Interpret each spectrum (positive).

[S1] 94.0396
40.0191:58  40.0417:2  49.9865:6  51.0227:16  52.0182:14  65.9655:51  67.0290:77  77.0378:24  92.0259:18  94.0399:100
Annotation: Ion C4H4N3+, likely [M+H]+ of C4H3N3; structure open.
Ranked candidates for C4H3N3 [M+H]+: 2-(aminomethylidene)propanedinitrile, N#CC(C#N)=CN 0.08 | 1H-imidazole-5-carbonitrile, N#Cc1cnc[nH]1 0.06 | none of these 0.86
Fragment ions: 40.0191 C2H2N+ (loss of C2H2N2) | 52.0182 C3H2N+ (loss of CH2N2) | 67.0290 C3H3N2+ (loss of HCN) | 94.0399 C4H4N3+ precursor

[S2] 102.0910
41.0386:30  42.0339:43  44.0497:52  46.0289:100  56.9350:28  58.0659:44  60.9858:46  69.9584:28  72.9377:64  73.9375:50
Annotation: Ion formula C5H12NO+; adduct and structure open.
Fragment ions: 41.0386 C3H5+ (loss of C2H7NO) | 42.0339 C2H4N+ (loss of C3H8O) | 44.0497 C2H6N+ (loss of C3H6O) | 46.0289 CH4NO+ (loss of C4H8) | 58.0659 C3H8N+ (loss of C2H4O)

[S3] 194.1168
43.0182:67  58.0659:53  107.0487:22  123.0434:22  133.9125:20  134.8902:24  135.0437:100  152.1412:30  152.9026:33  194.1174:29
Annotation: Ion formula C11H16NO2+; adduct and structure open.
Fragment ions: 43.0182 C2H3O+ | 58.0659 C3H8N+ | 107.0487 C7H7O+ (loss of C4H9NO) | 123.0434 C7H7O2+ (loss of C4H9N) | 135.0437 C8H7O2+ (loss of C3H9N) | 194.1174 C11H16NO2+ precursor

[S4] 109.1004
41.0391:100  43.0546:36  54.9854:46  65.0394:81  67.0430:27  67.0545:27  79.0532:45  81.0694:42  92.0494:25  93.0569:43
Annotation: Ion formula C8H13+; adduct and structure open.
Fragment ions: 41.0391 C3H5+ (loss of C5H8) | 43.0546 C3H7+ (loss of C5H6) | 65.0394 C5H5+ (loss of C3H8) | 67.0545 C5H7+ (loss of C3H6) | 79.0532 C6H7+ (loss of C2H6) | 81.0694 C6H9+ (loss of C2H4)

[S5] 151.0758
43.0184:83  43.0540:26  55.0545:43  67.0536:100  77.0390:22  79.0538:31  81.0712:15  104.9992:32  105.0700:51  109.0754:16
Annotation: Ion formula C9H11O2+; adduct and structure open.
Ranked candidates for C9H10O2 [M+H]+: CC1=CC(=O)C(C)=C(C)C1=O 0.09 | CC=Cc1ccc(C)c(=O)o1 (in silico) 0.03 | none of these 0.88
Fragment ions: 43.0184 C2H3O+ | 43.0540 C3H7+ | 55.0545 C4H7+ (loss of C5H4O2) | 67.0536 C5H7+ (loss of C4H4O2) | 77.0390 C6H5+ (loss of C3H6O2) | 79.0538 C6H7+ (loss of C3H4O2) | 105.0700 C8H9+ (loss of CH2O2)

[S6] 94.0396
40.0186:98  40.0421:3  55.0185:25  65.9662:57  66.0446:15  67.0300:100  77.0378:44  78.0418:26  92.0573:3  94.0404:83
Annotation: Ion C4H4N3+, likely [M+H]+ of C4H3N3; structure open.
Fragment ions: 40.0186 C2H2N+ (loss of C2H2N2) | 67.0300 C3H3N2+ (loss of HCN) | 94.0404 C4H4N3+ precursor

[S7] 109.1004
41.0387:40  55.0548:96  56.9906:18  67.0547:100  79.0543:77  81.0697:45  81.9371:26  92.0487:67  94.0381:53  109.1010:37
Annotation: Ion formula C8H13+; adduct and structure open.
Fragment ions: 41.0387 C3H5+ (loss of C5H8) | 55.0548 C4H7+ (loss of C4H6) | 67.0547 C5H7+ (loss of C3H6) | 79.0543 C6H7+ (loss of C2H6) | 81.0697 C6H9+ (loss of C2H4) | 109.1010 C8H13+ precursor

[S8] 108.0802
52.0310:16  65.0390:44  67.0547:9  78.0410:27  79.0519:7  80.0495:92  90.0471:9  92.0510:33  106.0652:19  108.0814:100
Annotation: Ion C7H10N+, likely [M+H]+ of C7H9N; structure open.
Ranked candidates for C7H9N [M+H]+: 4-Methylaniline, Cc1ccc(N)cc1 0.06 | o-Toluidine, Cc1ccccc1N 0.06 | 2,4-Lutidine, Cc1ccnc(C)c1 0.05 | 3,5-Dimethylpyridine, Cc1cncc(C)c1 0.03 | none of these 0.80
Fragment ions: 65.0390 C5H5+ (loss of C2H5N) | 67.0547 C5H7+ (loss of C2H3N) | 80.0495 C5H6N+ (loss of C2H4) | 90.0471 C7H6+• | 108.0814 C7H10N+ precursor

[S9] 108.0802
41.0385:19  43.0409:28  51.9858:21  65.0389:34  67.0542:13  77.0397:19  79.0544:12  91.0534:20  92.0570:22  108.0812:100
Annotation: Ion formula C7H10N+; adduct and structure open.
Fragment ions: 41.0385 C3H5+ (loss of C4H5N) | 65.0389 C5H5+ (loss of C2H5N) | 67.0542 C5H7+ (loss of C2H3N) | 79.0544 C6H7+ (loss of CH3N) | 91.0534 C7H7+ (loss of NH3) | 108.0812 C7H10N+ precursor

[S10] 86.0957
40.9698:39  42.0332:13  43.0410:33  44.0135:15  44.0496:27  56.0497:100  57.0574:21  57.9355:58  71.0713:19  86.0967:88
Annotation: Ion C5H12N+, likely [M+H]+ of C5H11N; structure open.
Fragment ions: 42.0332 C2H4N+ (loss of C3H8) | 44.0496 C2H6N+ (loss of C3H6) | 56.0497 C3H6N+ (loss of C2H6) | 86.0967 C5H12N+ precursor

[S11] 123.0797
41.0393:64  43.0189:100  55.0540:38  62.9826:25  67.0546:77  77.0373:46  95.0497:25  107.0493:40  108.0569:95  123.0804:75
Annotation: Ion C8H11O+, likely [M+H]+ of C8H10O; structure open.
Ranked candidates for C8H10O [M+H]+: 2,3-dimethylphenol, Cc1cccc(O)c1C 0.05 | 3,4-Xylenol, Cc1ccc(O)cc1C 0.05 | none of these 0.90
Fragment ions: 41.0393 C3H5+ (loss of C5H6O) | 43.0189 C2H3O+ (loss of C6H8) | 55.0540 C4H7+ (loss of C4H4O) | 67.0546 C5H7+ (loss of C3H4O) | 77.0373 C6H5+ (loss of C2H6O) | 95.0497 C6H7O+ (loss of C2H4) | 107.0493 C7H7O+ (loss of CH4) | 108.0569 C7H8O+• | 123.0804 C8H11O+ precursor

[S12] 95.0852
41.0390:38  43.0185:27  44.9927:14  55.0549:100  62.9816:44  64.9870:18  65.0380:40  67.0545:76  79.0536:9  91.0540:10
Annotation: Ion formula C7H11+; adduct and structure open.
Fragment ions: 41.0390 C3H5+ (loss of C4H6) | 55.0549 C4H7+ (loss of C3H4) | 65.0380 C5H5+ (loss of C2H6) | 67.0545 C5H7+ (loss of C2H4) | 79.0536 C6H7+ (loss of CH4)

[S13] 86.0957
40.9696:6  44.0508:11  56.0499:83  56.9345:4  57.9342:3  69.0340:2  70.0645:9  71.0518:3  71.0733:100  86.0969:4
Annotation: Ion formula C5H12N+; adduct and structure open.
Fragment ions: 56.0499 C3H6N+ (loss of C2H6) | 70.0645 C4H8N+ (loss of CH4) | 86.0969 C5H12N+ precursor

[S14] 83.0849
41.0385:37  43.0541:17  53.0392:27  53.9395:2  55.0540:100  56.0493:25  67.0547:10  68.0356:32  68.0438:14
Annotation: Ion formula C6H11+; adduct and structure open.
Ranked candidates for C6H12O [M+H-H2O]+: 3-Hexen-1-ol, CCC=CCCO 0.08 | 1-hexen-3-ol, C=CC(O)CCC 0.06 | 1-Methylcyclopentanol, CC1(O)CCCC1 0.04 | Cyclohexanol, OC1CCCCC1 0.04 | 3-Methyl-1-penten-3-ol, C=CC(C)(O)CC 0.03 | none of these 0.75
Fragment ions: 41.0385 C3H5+ (loss of C3H6) | 43.0541 C3H7+ (loss of C3H4) | 53.0392 C4H5+ (loss of C2H6) | 55.0540 C4H7+ (loss of C2H4) | 67.0547 C5H7+ (loss of CH4)

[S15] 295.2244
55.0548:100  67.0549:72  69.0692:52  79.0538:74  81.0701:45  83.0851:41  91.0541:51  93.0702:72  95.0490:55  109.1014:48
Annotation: Ion formula C18H31O3+; adduct and structure open.
Fragment ions: 55.0548 C4H7+ | 67.0549 C5H7+ | 69.0692 C5H9+ | 79.0538 C6H7+ | 81.0701 C6H9+ | 83.0851 C6H11+ | 91.0541 C7H7+ | 93.0702 C7H9+ | 95.0490 C6H7O+ | 109.1014 C8H13+

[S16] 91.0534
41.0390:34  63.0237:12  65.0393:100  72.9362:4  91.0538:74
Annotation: Ion formula C7H7+; adduct and structure open.
Fragment ions: 41.0390 C3H5+ (loss of C4H2) | 63.0237 C5H3+ (loss of C2H4) | 65.0393 C5H5+ (loss of C2H2) | 91.0538 C7H7+ precursor

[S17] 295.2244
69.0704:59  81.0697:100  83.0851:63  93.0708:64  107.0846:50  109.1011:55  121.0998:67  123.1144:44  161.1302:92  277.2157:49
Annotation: Ion formula C18H31O3+; adduct and structure open.
Fragment ions: 69.0704 C5H9+ | 81.0697 C6H9+ | 83.0851 C6H11+ | 93.0708 C7H9+ | 107.0846 C8H11+ | 109.1011 C8H13+ | 121.0998 C9H13+ | 277.2157 C18H29O2+ (loss of H2O)

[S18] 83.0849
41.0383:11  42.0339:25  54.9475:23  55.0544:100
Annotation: Ion formula C6H11+; adduct and structure open.
Fragment ions: 41.0383 C3H5+ (loss of C3H6) | 55.0544 C4H7+ (loss of C2H4)

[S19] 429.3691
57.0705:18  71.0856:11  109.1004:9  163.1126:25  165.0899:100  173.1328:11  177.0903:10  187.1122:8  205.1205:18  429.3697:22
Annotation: Ion formula C29H49O2+; adduct and structure open. Likely class: Prenol lipids.
Ranked candidates: Cc1c(C)c2c(c(C)c1O)C=CC(C)(CCCC(C)CCCC(C)CCCC(C)C)O2 as [M+H]+ 0.12 | Tocopherylquinone, CC1=C(C)C(=O)C(CCC(C)(O)CCCC(C)CCCC(C)CCCC(C)C)=C(C)C1=O as [M+H-H2O]+ 0.09 | Cc1c(C)c2c(c(C)c1O)CCC(C)(CCCC(C)CCCC(C)CCCC(C)(C)O)O2 as [M+H-H2O]+ 0.04 | 13-hydroxy-alpha-tocopherol, Cc1c(C)c2c(c(C)c1O)CCC(C)(CCCC(C)CCCC(C)CCCC(C)CO)O2 as [M+H-H2O]+ 0.03 | none of these 0.72
Fragment ions: 57.0705 C4H9+ | 71.0856 C5H11+ | 109.1004 C8H13+ | 163.1126 C11H15O+ | 165.0899 C10H13O2+ | 173.1328 C13H17+ | 177.0903 C11H13O2+ | 187.1122 C13H15O+ | 205.1205 C13H17O2+ | 429.3697 C29H49O2+ precursor

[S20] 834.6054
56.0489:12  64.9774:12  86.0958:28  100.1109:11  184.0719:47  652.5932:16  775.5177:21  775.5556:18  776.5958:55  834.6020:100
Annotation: Level 3: PC 40:6 | C48H84NO8P | [M+H]+.
Fragment ions: 56.0489 C3H6N+ | 86.0958 C5H12N+ | 100.1109 C6H14N+ | 184.0719 C5H15NO4P+ | 775.5556 C45H78NO7P+• | 776.5958 C46H83NO6P+ (loss of C2H2O2) | 834.6020 C48H85NO8P+ precursor

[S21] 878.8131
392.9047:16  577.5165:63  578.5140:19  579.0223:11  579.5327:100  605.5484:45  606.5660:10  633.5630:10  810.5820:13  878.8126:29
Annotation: Level 3: TG 52:1 | C55H104O6 | [M+NH4]+.
Fragment ions: 577.5165 C37H69O4+ | 578.5140 C36H68NO4+ | 579.5327 C37H71O4+ | 605.5484 C39H73O4+ | 878.8126 C55H108NO6+ precursor

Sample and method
Organism: Homo sapiens
Instrument: 6545 Q-TOF LC/MS
Study: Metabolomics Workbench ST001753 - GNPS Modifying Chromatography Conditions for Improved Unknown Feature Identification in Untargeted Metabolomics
Keywords: GNPS
